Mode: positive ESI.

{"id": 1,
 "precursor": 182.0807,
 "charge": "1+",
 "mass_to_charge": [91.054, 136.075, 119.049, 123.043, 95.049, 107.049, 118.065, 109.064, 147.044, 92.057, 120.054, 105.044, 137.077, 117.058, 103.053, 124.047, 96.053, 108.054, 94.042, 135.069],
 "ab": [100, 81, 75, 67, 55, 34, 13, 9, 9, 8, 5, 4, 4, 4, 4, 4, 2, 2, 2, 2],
 "assignment": ["C7H7+ benzyl/tropylium", "", "C8H7O+ (CH5NO2 lost)", "C7H7O2+ (C2H5NO lost)", "C6H7O+ (piece *c1ccc(O)cc1)", "C7H7O+ hydroxybenzyl", "C8H8N+ (CH2O2 + H2O lost)", "C7H9O+ (piece *Cc1ccc(O)cc1)", "C9H7O2+ (H2O + NH3 lost)", "", "", "", "", "", "C8H7+ (CH5NO3 lost)", "", "", "", "", ""]}
Call: Tyrosine, C9H11NO3, [M+H]+, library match (level 2). SMILES NC(Cc1ccc(O)cc1)C(=O)O. Belongs to Carboxylic acids and derivatives. Observed at 21 s.

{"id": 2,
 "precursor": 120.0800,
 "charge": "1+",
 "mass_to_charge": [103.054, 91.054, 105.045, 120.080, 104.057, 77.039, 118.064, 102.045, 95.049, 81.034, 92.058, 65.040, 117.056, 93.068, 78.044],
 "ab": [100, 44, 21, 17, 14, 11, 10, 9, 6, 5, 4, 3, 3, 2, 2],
 "assignment": ["C8H7+ (NH3 lost)", "C7H7+ (CH3N lost)", "", "", "", "C6H5+ (C2H5N lost)", "", "", "", "", "", "", "", "", ""]}
Call: Ion formula C8H10N+; adduct and structure open. Possibly formed in the source. Confidence 1.00. Observed at 30 s.

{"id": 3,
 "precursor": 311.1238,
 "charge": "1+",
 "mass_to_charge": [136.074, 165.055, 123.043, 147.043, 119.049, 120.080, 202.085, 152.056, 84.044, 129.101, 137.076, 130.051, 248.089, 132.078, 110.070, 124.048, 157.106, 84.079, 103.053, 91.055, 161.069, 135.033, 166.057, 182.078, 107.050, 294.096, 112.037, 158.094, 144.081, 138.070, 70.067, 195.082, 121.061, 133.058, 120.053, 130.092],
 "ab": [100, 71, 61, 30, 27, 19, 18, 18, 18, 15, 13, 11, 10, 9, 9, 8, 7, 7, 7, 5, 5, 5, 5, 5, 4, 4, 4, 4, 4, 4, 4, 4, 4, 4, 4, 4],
 "assignment": ["", "C9H9O3+", "C7H7O2+", "C9H7O2+", "C8H7O+", "", "C12H12NO2+", "", "C4H6NO+", "", "", "", "C13H14NO4+ (CH5NO2 lost)", "", "", "", "", "", "", "C7H7+", "", "", "", "C9H12NO3+", "", "C14H16NO6+ (NH3 lost)", "", "", "", "", "", "", "", "", "", ""]}
Call: Tentative: Glutamyltyrosine (C14H18N2O6, [M+H]+), NC(CCC(O)=NC(Cc1ccc(O)cc1)C(=O)O)C(=O)O, or a close isomer. Class: Carboxylic acids and derivatives. Observed at 33 s.

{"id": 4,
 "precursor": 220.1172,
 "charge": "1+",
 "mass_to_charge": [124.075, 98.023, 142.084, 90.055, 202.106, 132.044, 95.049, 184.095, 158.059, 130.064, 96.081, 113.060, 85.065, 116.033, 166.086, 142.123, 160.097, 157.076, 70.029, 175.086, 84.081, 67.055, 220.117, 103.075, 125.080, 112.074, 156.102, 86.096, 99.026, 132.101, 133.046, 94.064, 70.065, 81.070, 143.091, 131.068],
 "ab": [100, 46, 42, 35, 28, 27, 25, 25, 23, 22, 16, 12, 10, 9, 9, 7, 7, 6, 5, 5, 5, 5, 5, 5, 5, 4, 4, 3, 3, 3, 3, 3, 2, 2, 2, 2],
 "assignment": ["C7H10NO+ (C2H8O4 lost)", "C4H4NO2+", "C7H12NO2+ (C2H6O3 lost)", "C3H8NO2+", "C9H16NO4+ (H2O lost)", "C8H6NO+ (CH12O4 lost)", "C6H7O+", "C9H14NO3+ (2 H2O lost)", "", "C9H8N+ (H10O5 lost)", "C6H10N+", "C6H9O2+", "C5H9O+", "C4H6NO3+", "C9H12NO2+ (3 H2O lost)", "C8H16NO+ (CH2O4 lost)", "C7H14NO3+ (C2H4O2 lost)", "", "C3H4NO+", "", "C5H10N+", "C5H7+", "precursor", "C5H11O2+", "", "C6H10NO+", "", "", "", "", "", "", "", "", "", ""]}
Call: Ion formula C9H18NO5+; adduct and structure open. Class: Organooxygen compounds. Confidence 1.00. Observed at 35 s.

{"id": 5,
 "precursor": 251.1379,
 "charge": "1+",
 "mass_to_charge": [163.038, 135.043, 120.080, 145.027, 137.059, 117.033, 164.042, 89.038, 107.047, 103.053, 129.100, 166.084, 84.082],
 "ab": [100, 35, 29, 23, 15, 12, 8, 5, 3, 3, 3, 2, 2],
 "assignment": ["C9H7O3+ (C4H12N2 lost)", "C8H7O2+", "", "", "", "C8H5O+", "", "C7H5+", "", "C8H7+", "", "", ""]}
Call: Level 3: related to the [M+H]+ ion of Feruloylputrescine, COc1cc(C=CC(=O)NCCCCN)ccc1O, with -CH2 (-14.0157 Da). So [M+H]+ of C13H18N2O3. The link is tentative. Observed at 47 s.

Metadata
Organism: Solanum tuberosum
Mass spectrometer: maXis
Preparation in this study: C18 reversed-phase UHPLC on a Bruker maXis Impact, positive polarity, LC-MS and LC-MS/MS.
Study design: Metabolite profiling of potato samples, probably covering several varieties or preparations with three replicates each. The runs include blanks and standard mixes.
Method: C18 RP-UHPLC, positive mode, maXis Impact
Study: Food potato 2018
MassIVE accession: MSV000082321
